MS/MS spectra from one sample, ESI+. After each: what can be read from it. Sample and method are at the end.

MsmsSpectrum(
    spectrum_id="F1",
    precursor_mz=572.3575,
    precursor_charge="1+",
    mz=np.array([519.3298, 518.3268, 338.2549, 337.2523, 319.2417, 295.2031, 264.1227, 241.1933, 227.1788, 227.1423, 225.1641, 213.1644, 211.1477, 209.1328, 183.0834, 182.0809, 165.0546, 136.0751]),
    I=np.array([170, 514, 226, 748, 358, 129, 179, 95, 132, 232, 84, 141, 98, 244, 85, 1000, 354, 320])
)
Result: [M+H]+, C33H49NO7, CC(CCC(=O)NC(Cc1ccc(O)cc1)C(=O)O)C1CCC2C3C(O)CC4CC(O)CCC4(C)C3CC(O)C12C, Tyr-CA [level 2]. Retention time: 6.8 min.
Annotated peaks: 136.0751 = C8H10NO+ tyrosine immonium; 165.0546 = C9H9O3+; 182.0809 = C9H12NO3+; 209.1328 = C16H17+; 211.1477 = C16H19+; 213.1644 = C16H21+; 225.1641 = C17H21+; 227.1423 = C16H19O+; 227.1788 = C17H23+; 241.1933 = C18H25+; 264.1227 = C14H18NO4+; 295.2031 = C21H27O+; 319.2417 = C24H31+; 337.2523 = C24H33O+; 518.3268 = C33H44NO4+ (loss of 3 H2O)

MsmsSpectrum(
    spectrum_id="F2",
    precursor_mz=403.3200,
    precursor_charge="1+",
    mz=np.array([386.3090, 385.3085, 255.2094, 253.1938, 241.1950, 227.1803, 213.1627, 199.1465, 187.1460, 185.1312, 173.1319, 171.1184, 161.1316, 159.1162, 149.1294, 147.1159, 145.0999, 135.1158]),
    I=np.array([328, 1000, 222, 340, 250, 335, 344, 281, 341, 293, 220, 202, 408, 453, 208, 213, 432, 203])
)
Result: C26H43O3+; most likely C26H46O5 as [M+H-2H2O]+. No structure assigned. Class: Steroids and steroid derivatives. Estimated probability 0.84. Retention time: 6.9 min.
Ranked candidates for C26H46O5 [M+H-2H2O]+: CC(CCC(O)CCO)C1CCC2C3C(O)CC4CC(O)CCC4(C)C3CC(O)C12C 0.09; CC(O)C(O)CCC(C)C1CCC2C3C(O)CC4CC(O)CCC4(C)C3CC(O)C12C 0.07; something else 0.84
Annotated peaks: 135.1158 = C10H15+; 145.0999 = C11H13+; 147.1159 = C11H15+; 159.1162 = C12H15+; 161.1316 = C12H17+; 173.1319 = C13H17+; 185.1312 = C14H17+; 199.1465 = C15H19+; 213.1627 = C16H21+; 241.1950 = C18H25+; 255.2094 = C19H27+; 385.3085 = C26H41O2+ (loss of H2O)

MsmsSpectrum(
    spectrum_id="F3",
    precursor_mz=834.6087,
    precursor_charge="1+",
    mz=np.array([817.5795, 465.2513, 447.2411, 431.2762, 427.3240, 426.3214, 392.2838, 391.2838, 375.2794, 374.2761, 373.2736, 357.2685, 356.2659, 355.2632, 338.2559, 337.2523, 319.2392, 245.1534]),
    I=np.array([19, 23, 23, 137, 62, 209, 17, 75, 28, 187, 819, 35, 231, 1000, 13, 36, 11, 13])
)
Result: Composition C48H84NO10+; not identified further. Class: Steroids and steroid derivatives. Estimated probability 0.97. Retention time: 7.1 min.
Annotated peaks: 355.2632 = C24H35O2+; 373.2736 = C24H37O3+; 391.2838 = C24H39O4+; 426.3214 = C24H44NO5+; 431.2762 = C26H39O5+

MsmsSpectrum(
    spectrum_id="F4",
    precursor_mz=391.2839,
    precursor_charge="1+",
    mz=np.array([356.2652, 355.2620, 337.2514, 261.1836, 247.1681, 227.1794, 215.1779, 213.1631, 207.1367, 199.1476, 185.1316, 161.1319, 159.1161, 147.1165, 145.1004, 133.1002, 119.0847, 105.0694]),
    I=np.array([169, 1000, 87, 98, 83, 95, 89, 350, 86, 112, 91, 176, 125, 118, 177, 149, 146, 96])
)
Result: Composition C24H39O4+; not identified further. Class: Steroids and steroid derivatives. Estimated probability 1.00. Retention time: 7.1 min.
Annotated peaks: 105.0694 = C8H9+; 119.0847 = C9H11+; 133.1002 = C10H13+; 145.1004 = C11H13+; 147.1165 = C11H15+; 159.1161 = C12H15+; 161.1319 = C12H17+; 185.1316 = C14H17+; 199.1476 = C15H19+; 207.1367 = C13H19O2+; 213.1631 = C16H21+; 215.1779 = C16H23+; 227.1794 = C17H23+; 247.1681 = C16H23O2+; 261.1836 = C17H25O2+; 337.2514 = C24H33O+ (loss of 3 H2O); 355.2620 = C24H35O2+ (loss of 2 H2O)

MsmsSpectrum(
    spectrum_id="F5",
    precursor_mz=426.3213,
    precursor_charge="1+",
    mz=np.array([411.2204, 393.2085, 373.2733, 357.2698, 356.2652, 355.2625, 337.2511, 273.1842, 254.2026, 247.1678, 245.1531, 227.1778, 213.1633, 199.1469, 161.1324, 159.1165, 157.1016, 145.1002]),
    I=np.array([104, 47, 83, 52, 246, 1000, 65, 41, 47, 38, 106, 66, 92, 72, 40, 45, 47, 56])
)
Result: Tentative: cholic acid (C24H40O5, [M+NH4]+), CC(CCC(=O)O)C1CCC2C3C(O)CC4CC(O)CCC4(C)C3CC(O)C12C, or a close isomer. (Lipids and lipid-like molecules / Steroids and steroid derivatives) Co-elutes with F3, which gives this ion as a fragment: possibly formed in the source. Retention time: 7.2 min.
Annotated peaks: 145.1002 = C11H13+; 159.1165 = C12H15+; 161.1324 = C12H17+; 199.1469 = C15H19+; 213.1633 = C16H21+; 227.1778 = C17H23+; 337.2511 = C24H33O+ (loss of H11NO4); 355.2625 = C24H35O2+ (loss of H9NO3); 373.2733 = C24H37O3+ (loss of 2 H2O + NH3)

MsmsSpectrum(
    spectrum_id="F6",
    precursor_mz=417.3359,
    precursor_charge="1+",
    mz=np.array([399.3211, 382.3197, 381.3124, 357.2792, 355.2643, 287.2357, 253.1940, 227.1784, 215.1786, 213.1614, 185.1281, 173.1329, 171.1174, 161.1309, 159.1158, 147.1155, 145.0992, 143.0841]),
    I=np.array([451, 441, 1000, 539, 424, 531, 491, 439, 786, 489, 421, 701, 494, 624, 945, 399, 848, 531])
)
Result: Composition C27H45O3+; not identified further. Class: Steroids and steroid derivatives. Estimated probability 0.99. Retention time: 7.3 min.
Annotated peaks: 143.0841 = C11H11+; 147.1155 = C11H15+; 159.1158 = C12H15+; 161.1309 = C12H17+; 173.1329 = C13H17+; 215.1786 = C16H23+; 227.1784 = C17H23+; 287.2357 = C20H31O+; 355.2643 = C24H35O2+ (loss of C3H10O); 357.2792 = C24H37O2+ (loss of C3H8O); 381.3124 = C27H41O+ (loss of 2 H2O); 382.3197 = C27H42O+•

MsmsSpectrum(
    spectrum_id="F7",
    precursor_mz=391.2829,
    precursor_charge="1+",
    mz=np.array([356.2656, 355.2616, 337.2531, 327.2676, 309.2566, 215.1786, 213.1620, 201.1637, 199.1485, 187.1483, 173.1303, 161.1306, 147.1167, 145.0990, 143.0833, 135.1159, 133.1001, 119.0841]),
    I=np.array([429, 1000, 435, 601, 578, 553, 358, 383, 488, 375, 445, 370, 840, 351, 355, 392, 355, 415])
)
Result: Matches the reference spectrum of 12-Ketolithocholic acid. Formula C24H38O4, ion [M+H]+, structure CC(CCC(=O)O)C1CCC2C3CCC4CC(O)CCC4(C)C3CC(=O)C12C. Class: Steroids and steroid derivatives. Retention time: 7.5 min.
Annotated peaks: 119.0841 = C9H11+; 133.1001 = C10H13+; 135.1159 = C10H15+; 147.1167 = C11H15+; 187.1483 = C14H19+; 199.1485 = C15H19+; 201.1637 = C15H21+; 213.1620 = C16H21+; 215.1786 = C16H23+; 309.2566 = C23H33+ (loss of CH6O4); 327.2676 = C23H35O+ (loss of CH2O2 + H2O); 337.2531 = C24H33O+ (loss of 3 H2O); 355.2616 = C24H35O2+ (loss of 2 H2O)

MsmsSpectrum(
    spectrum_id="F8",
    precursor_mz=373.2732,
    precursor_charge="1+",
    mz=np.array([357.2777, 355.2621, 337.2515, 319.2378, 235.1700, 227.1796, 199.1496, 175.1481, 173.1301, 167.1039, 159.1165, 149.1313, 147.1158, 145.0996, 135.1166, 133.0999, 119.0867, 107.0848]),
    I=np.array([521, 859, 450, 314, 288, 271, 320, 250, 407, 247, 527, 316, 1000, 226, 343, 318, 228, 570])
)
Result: Composition C24H37O3+; not identified further. Class: Steroids and steroid derivatives. Possibly formed in the source. Estimated probability 1.00. Retention time: 7.7 min.
Annotated peaks: 107.0848 = C8H11+; 133.0999 = C10H13+; 135.1166 = C10H15+; 147.1158 = C11H15+; 149.1313 = C11H17+; 159.1165 = C12H15+; 175.1481 = C13H19+; 227.1796 = C17H23+; 337.2515 = C24H33O+ (loss of 2 H2O); 355.2621 = C24H35O2+ (loss of H2O)

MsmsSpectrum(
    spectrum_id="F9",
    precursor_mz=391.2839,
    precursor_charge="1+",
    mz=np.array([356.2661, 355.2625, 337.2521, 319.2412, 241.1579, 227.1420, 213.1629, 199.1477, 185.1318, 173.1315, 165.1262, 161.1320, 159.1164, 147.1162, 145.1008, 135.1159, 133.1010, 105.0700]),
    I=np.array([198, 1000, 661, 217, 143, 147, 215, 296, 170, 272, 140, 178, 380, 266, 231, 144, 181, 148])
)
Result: Composition C24H39O4+; not identified further. Class: Steroids and steroid derivatives. Possibly formed in the source. Estimated probability 1.00. Retention time: 7.7 min.
Annotated peaks: 105.0700 = C8H9+; 133.1010 = C10H13+; 135.1159 = C10H15+; 145.1008 = C11H13+; 147.1162 = C11H15+; 159.1164 = C12H15+; 161.1320 = C12H17+; 165.1262 = C11H17O+; 173.1315 = C13H17+; 185.1318 = C14H17+; 199.1477 = C15H19+; 213.1629 = C16H21+; 319.2412 = C24H31+ (loss of H8O4); 337.2521 = C24H33O+ (loss of 3 H2O); 355.2625 = C24H35O2+ (loss of 2 H2O)

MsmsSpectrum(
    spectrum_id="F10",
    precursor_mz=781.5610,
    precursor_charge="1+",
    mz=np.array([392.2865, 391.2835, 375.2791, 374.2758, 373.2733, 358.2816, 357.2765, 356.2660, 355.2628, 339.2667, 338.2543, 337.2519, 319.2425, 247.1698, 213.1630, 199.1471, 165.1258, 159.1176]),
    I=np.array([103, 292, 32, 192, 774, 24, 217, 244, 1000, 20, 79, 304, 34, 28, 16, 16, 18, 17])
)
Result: Composition C48H77O8+; not identified further. Class: Steroids and steroid derivatives. Estimated probability 1.00. Retention time: 7.7 min.
Annotated peaks: 337.2519 = C24H33O+; 355.2628 = C24H35O2+; 357.2765 = C24H37O2+; 373.2733 = C24H37O3+; 391.2835 = C24H39O4+

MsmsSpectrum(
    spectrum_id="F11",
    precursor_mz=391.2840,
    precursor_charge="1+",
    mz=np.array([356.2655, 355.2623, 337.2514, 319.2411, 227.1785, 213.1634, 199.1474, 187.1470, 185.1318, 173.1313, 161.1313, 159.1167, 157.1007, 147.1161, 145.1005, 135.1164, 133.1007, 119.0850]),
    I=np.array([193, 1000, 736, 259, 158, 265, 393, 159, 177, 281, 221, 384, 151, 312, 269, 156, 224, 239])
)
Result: Composition C24H39O4+; not identified further. Class: Steroids and steroid derivatives. Possibly formed in the source. Estimated probability 1.00. Retention time: 7.7 min.
Annotated peaks: 119.0850 = C9H11+; 133.1007 = C10H13+; 135.1164 = C10H15+; 145.1005 = C11H13+; 147.1161 = C11H15+; 157.1007 = C12H13+; 159.1167 = C12H15+; 161.1313 = C12H17+; 173.1313 = C13H17+; 185.1318 = C14H17+; 187.1470 = C14H19+; 199.1474 = C15H19+; 213.1634 = C16H21+; 227.1785 = C17H23+; 319.2411 = C24H31+ (loss of H8O4); 337.2514 = C24H33O+ (loss of 3 H2O); 355.2623 = C24H35O2+ (loss of 2 H2O)

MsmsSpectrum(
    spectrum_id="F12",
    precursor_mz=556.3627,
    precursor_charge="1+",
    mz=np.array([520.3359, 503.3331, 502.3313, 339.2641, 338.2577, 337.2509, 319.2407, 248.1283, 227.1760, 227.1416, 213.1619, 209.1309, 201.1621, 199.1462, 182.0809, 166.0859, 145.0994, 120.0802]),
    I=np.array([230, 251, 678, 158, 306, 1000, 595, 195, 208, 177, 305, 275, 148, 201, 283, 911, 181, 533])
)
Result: Tentative: Phe-CA (C33H49NO6, [M+H]+), CC(CCC(=O)NC(Cc1ccccc1)C(=O)O)C1CCC2C3C(O)CC4CC(O)CCC4(C)C3CC(O)C12C, or a close isomer. Retention time: 7.7 min.
Annotated peaks: 120.0802 = C8H10N+; 166.0859 = C9H12NO2+; 199.1462 = C15H19+; 201.1621 = C15H21+; 209.1309 = C16H17+; 213.1619 = C16H21+; 227.1416 = C16H19O+; 248.1283 = C14H18NO3+; 319.2407 = C24H31+; 337.2509 = C24H33O+; 338.2577 = C24H34O+•; 502.3313 = C33H44NO3+ (loss of 3 H2O)

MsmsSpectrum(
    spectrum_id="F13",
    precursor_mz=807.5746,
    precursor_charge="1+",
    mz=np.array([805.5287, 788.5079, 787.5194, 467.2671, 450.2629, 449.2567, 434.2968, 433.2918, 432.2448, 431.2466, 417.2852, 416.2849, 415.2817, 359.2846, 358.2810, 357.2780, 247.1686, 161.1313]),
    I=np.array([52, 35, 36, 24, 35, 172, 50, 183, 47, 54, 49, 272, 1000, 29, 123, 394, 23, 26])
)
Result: Composition C48H80NaO8+; not identified further. Class: Steroids and steroid derivatives. Estimated probability 1.00. Retention time: 8.3 min.
Annotated peaks: 357.2780 = C24H37O2+

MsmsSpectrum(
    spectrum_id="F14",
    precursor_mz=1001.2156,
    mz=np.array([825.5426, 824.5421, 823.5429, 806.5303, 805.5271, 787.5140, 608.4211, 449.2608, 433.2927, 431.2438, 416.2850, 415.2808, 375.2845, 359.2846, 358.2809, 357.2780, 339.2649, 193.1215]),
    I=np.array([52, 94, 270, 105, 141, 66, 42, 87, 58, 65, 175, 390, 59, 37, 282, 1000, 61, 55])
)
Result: Unknown. Retention time: 8.3 min.

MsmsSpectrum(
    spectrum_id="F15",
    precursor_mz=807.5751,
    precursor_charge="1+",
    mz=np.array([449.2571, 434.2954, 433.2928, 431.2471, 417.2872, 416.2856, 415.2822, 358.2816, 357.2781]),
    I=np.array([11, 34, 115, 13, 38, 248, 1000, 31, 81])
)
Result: Composition C48H80NaO8+; not identified further. Class: Steroids and steroid derivatives. Estimated probability 1.00. Retention time: 8.3 min.
Annotated peaks: 357.2781 = C24H37O2+

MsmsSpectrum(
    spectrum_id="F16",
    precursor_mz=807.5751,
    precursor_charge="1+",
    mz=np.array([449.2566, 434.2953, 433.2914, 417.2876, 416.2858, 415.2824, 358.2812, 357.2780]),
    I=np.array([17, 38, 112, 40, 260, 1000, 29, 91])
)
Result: Composition C48H80NaO8+; not identified further. Class: Steroids and steroid derivatives. Estimated probability 1.00. Retention time: 8.3 min.
Annotated peaks: 357.2780 = C24H37O2+

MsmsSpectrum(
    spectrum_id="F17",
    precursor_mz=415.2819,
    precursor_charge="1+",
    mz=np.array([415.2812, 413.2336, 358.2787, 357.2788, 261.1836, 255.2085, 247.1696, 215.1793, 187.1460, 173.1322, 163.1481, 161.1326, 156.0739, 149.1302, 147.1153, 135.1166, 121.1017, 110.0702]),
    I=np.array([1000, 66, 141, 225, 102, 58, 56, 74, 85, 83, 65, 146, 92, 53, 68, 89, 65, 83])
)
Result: C24H40NaO4+; most likely C24H40O4 as [M+Na]+. No structure assigned. Class: Steroids and steroid derivatives. Estimated probability 1.00. Retention time: 8.3 min.
Ranked candidates for C24H40O4 [M+Na]+: Deoxycholic acid, CC(CCC(=O)O)C1CCC2C3CCC4CC(O)CCC4(C)C3CC(O)C12C 0.21; CC(CCC(=O)O)C1CCC2C3CCC4CC(O)CCC4(C)C3C(O)CC12C 0.14; Isodeoxycholic acid, CC(CCC(=O)O)C1CCC2C3C(O)CC4CCCCC4(C)C3CC(O)C12C 0.09; 1beta,3alpha-Dihydroxy-5beta-cholan-24-oic Acid, CC(CCC(=O)O)C1CCC2C3CCC4CC(O)CC(O)C4(C)C3CCC12C 0.09; Hyodeoxycholic acid, CC(CCC(=O)O)C1CCC2C3CC(O)C4CC(O)CCC4(C)C3CCC12C 0.07; something else 0.40
Annotated peaks: 121.1017 = C9H13+; 135.1166 = C10H15+; 147.1153 = C11H15+; 161.1326 = C12H17+; 163.1481 = C12H19+; 173.1322 = C13H17+; 215.1793 = C16H23+; 247.1696 = C16H23O2+; 261.1836 = C17H25O2+; 357.2788 = C24H37O2+ (loss of H3NaO2); 415.2812 = C24H40NaO4+ (precursor)

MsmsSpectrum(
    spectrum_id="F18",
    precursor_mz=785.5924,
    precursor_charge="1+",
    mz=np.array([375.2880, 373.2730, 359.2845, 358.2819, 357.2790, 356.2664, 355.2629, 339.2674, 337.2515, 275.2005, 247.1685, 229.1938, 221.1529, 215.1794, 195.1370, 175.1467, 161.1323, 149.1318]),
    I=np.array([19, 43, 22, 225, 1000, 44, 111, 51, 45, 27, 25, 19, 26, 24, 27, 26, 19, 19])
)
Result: Composition C48H81O8+; not identified further. Class: Steroids and steroid derivatives. Estimated probability 1.00. Retention time: 8.4 min.
Ranked candidates for C24H40O4 [2M+H]+: Deoxycholic acid, CC(CCC(=O)O)C1CCC2C3CCC4CC(O)CCC4(C)C3CC(O)C12C 0.30; ChenoDeoxyCholic acid, CC(CCC(=O)O)C1CCC2C3C(O)CC4CC(O)CCC4(C)C3CCC12C 0.13; Hyodeoxycholic acid, CC(CCC(=O)O)C1CCC2C3CC(O)C4CC(O)CCC4(C)C3CCC12C 0.05; CC(CCC(=O)O)C1CCC2C3CCC4CC(O)CCC4(C)C3C(O)CC12C 0.04; 1beta,3alpha-Dihydroxy-5beta-cholan-24-oic Acid, CC(CCC(=O)O)C1CCC2C3CCC4CC(O)CC(O)C4(C)C3CCC12C 0.03; something else 0.45
Annotated peaks: 337.2515 = C24H33O+; 339.2674 = C24H35O+; 355.2629 = C24H35O2+; 357.2790 = C24H37O2+; 373.2730 = C24H37O3+

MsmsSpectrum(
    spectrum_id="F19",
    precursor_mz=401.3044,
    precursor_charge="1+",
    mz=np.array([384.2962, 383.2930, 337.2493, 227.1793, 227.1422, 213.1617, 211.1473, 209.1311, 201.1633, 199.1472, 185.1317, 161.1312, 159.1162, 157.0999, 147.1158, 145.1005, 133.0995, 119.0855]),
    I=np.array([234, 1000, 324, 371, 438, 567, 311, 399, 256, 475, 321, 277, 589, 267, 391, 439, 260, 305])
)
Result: Composition C26H41O3+; not identified further. Class: Steroids and steroid derivatives. Estimated probability 1.00. Retention time: 8.7 min.
Annotated peaks: 119.0855 = C9H11+; 145.1005 = C11H13+; 147.1158 = C11H15+; 157.0999 = C12H13+; 159.1162 = C12H15+; 161.1312 = C12H17+; 185.1317 = C14H17+; 199.1472 = C15H19+; 201.1633 = C15H21+; 209.1311 = C16H17+; 211.1473 = C16H19+; 213.1617 = C16H21+; 227.1422 = C16H19O+; 227.1793 = C17H23+; 337.2493 = C24H33O+ (loss of C2H8O2); 383.2930 = C26H39O2+ (loss of H2O)

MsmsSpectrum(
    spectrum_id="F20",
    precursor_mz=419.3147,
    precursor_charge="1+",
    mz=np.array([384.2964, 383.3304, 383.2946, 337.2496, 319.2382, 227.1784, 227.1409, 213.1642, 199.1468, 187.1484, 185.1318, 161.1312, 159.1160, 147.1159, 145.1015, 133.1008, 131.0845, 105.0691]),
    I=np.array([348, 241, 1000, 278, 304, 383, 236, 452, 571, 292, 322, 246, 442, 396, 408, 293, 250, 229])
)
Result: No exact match. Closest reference: 3a,4b,7a-trihydroxy-5b-cholanoic acid, CC(CCC(=O)O)C1CCC2C3C(O)CC4C(O)C(O)CCC4(C)C3CCC12C ([M+H-H2O]+ 391.2843), shifted by +28.0313 (+C2H4). (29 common, 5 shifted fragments) That gives C26H43O4+. The formula is firmer than the structure. Retention time: 8.7 min.
Annotated peaks: 105.0691 = C8H9+; 131.0845 = C10H11+; 133.1008 = C10H13+; 145.1015 = C11H13+; 147.1159 = C11H15+; 159.1160 = C12H15+; 161.1312 = C12H17+; 185.1318 = C14H17+; 187.1484 = C14H19+; 199.1468 = C15H19+; 213.1642 = C16H21+; 227.1409 = C16H19O+; 227.1784 = C17H23+; 337.2496 = C24H33O+ (loss of C2H10O3); 383.2946 = C26H39O2+ (loss of 2 H2O)

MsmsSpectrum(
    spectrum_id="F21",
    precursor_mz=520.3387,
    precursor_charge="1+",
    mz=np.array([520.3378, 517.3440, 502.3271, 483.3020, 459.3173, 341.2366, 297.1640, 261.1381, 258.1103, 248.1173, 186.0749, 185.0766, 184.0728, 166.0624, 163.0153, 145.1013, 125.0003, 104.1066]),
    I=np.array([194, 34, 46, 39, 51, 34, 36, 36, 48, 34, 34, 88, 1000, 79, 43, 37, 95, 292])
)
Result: Lipid: LPC 18:2 (C26H50NO7P, [M+H]+). Retention time: 8.8 min.
Annotated peaks: 104.1066 = C5H14NO+; 125.0003 = C2H6O4P+; 163.0153 = C5H8O4P+; 166.0624 = C5H13NO3P+; 184.0728 = C5H15NO4P+; 502.3271 = C26H49NO6P+ (loss of H2O); 520.3378 = C26H51NO7P+ (precursor)

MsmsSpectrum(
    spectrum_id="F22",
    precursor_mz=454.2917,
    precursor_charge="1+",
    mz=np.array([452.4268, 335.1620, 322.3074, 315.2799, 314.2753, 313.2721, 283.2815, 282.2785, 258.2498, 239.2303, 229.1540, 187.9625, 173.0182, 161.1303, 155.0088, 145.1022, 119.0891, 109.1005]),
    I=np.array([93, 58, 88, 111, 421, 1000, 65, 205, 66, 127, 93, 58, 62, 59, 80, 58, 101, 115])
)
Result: LPE 16:0, C21H44NO7P, [M+H]+; lysophosphatidylethanolamine by its class-specific fragments. Retention time: 9.0 min.
Annotated peaks: 109.1005 = C8H13+; 155.0088 = C3H8O5P+; 282.2785 = C18H36NO+; 313.2721 = C19H37O3+

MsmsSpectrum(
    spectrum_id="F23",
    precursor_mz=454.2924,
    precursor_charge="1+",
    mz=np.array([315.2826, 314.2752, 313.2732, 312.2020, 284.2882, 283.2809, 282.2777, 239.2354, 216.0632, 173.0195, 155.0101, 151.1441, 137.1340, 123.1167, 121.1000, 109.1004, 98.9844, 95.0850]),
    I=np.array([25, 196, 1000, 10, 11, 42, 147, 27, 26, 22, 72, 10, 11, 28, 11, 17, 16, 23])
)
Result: lysophosphatidylethanolamine; LPE 16:0; C21H44NO7P; [M+H]+. Retention time: 9.1 min.
Annotated peaks: 155.0101 = C3H8O5P+; 282.2777 = C18H36NO+; 313.2732 = C19H37O3+

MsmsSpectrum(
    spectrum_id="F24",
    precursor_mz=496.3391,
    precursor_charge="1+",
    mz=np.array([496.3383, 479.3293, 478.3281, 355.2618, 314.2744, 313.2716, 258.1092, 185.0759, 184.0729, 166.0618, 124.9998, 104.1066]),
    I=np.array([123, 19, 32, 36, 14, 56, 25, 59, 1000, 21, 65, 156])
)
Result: Fragments are those of a lysophosphatidylcholine. Mass fits LPC 16:0, C24H50NO7P, as [M+H]+. Branching and the place of the chain on the backbone are not determined. Retention time: 9.1 min.
Annotated peaks: 104.1066 = C5H14NO+; 124.9998 = C2H6O4P+; 184.0729 = C5H15NO4P+; 313.2716 = C19H37O3+; 496.3383 = C24H51NO7P+ (precursor)

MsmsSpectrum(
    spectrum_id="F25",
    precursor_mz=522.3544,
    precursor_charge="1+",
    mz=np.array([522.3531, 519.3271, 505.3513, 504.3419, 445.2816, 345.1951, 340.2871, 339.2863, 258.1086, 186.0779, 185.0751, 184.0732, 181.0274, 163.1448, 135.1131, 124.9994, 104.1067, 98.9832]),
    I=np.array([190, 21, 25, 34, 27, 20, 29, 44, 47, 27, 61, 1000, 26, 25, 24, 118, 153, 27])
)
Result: LPC 18:1, C26H52NO7P, [M+H]+; lysophosphatidylcholine by its class-specific fragments. Retention time: 9.4 min.
Annotated peaks: 104.1067 = C5H14NO+; 124.9994 = C2H6O4P+; 184.0732 = C5H15NO4P+; 258.1086 = C8H21NO6P+; 339.2863 = C21H39O3+; 522.3531 = C26H53NO7P+ (precursor)

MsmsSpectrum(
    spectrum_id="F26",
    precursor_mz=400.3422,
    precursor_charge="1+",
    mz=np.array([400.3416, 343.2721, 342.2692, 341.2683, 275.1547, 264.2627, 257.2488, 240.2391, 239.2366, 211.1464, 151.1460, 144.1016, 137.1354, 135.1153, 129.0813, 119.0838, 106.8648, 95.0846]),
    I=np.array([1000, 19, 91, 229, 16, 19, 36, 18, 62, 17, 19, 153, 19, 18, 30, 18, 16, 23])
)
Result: Composition C23H46NO4+; not identified further. Class: Fatty Acyls. Estimated probability 1.00. Retention time: 9.6 min.
Annotated peaks: 95.0846 = C7H11+; 144.1016 = C7H14NO2+; 211.1464 = C16H19+; 239.2366 = C16H31O+; 341.2683 = C20H37O4+ (loss of C3H9N); 400.3416 = C23H46NO4+ (precursor)

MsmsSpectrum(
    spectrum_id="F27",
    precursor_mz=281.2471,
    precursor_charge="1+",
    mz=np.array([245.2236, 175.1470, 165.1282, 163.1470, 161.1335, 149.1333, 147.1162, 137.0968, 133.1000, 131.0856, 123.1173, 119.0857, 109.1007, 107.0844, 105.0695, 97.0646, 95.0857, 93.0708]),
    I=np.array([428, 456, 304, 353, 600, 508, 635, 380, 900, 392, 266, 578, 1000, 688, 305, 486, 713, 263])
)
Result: Composition C18H33O2+; not identified further. Estimated probability 1.00. Retention time: 9.6 min.
Annotated peaks: 95.0857 = C7H11+; 97.0646 = C6H9O+; 105.0695 = C8H9+; 107.0844 = C8H11+; 109.1007 = C8H13+; 119.0857 = C9H11+; 123.1173 = C9H15+; 131.0856 = C10H11+; 133.1000 = C10H13+; 147.1162 = C11H15+; 163.1470 = C12H19+

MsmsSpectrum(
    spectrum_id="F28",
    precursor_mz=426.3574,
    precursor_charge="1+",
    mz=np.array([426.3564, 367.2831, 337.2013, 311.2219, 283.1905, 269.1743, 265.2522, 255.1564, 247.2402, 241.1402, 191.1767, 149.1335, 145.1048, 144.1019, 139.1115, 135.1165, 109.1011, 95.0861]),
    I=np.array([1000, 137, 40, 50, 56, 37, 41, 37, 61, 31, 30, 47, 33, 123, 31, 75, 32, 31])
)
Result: Composition C25H48NO4+; not identified further. Class: Fatty Acyls. Estimated probability 1.00. Retention time: 9.8 min.
Annotated peaks: 95.0861 = C7H11+; 109.1011 = C8H13+; 135.1165 = C10H15+; 139.1115 = C9H15O+; 144.1019 = C7H14NO2+; 247.2402 = C18H31+; 265.2522 = C18H33O+; 269.1743 = C15H25O4+; 283.1905 = C16H27O4+; 311.2219 = C18H31O4+; 367.2831 = C22H39O4+ (loss of C3H9N); 426.3564 = C25H48NO4+ (precursor)

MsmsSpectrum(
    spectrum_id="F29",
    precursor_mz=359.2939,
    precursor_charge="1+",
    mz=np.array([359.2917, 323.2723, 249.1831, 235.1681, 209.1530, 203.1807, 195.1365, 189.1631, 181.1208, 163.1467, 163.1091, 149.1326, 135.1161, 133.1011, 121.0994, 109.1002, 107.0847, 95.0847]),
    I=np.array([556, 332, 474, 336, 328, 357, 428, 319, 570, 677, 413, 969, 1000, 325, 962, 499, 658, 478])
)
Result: Neutral formula C24H40O3 ([M+H-H2O]+); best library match Lithocholic acid, SMILES CC(CCC(=O)O)C1CCC2C3CCC4CC(O)CCC4(C)C3CCC12C. Belongs to Steroids and steroid derivatives. Retention time: 9.9 min.
Annotated peaks: 95.0847 = C7H11+; 107.0847 = C8H11+; 109.1002 = C8H13+; 133.1011 = C10H13+; 135.1161 = C10H15+; 149.1326 = C11H17+; 163.1467 = C12H19+; 181.1208 = C11H17O2+; 189.1631 = C14H21+; 195.1365 = C12H19O2+; 209.1530 = C13H21O2+; 235.1681 = C15H23O2+; 249.1831 = C16H25O2+; 323.2723 = C24H35+ (loss of 2 H2O); 359.2917 = C24H39O2+ (precursor)

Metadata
Organisms in the study include: Homo sapiens, Rattus norvegicus
Instrument: maXis
Preparation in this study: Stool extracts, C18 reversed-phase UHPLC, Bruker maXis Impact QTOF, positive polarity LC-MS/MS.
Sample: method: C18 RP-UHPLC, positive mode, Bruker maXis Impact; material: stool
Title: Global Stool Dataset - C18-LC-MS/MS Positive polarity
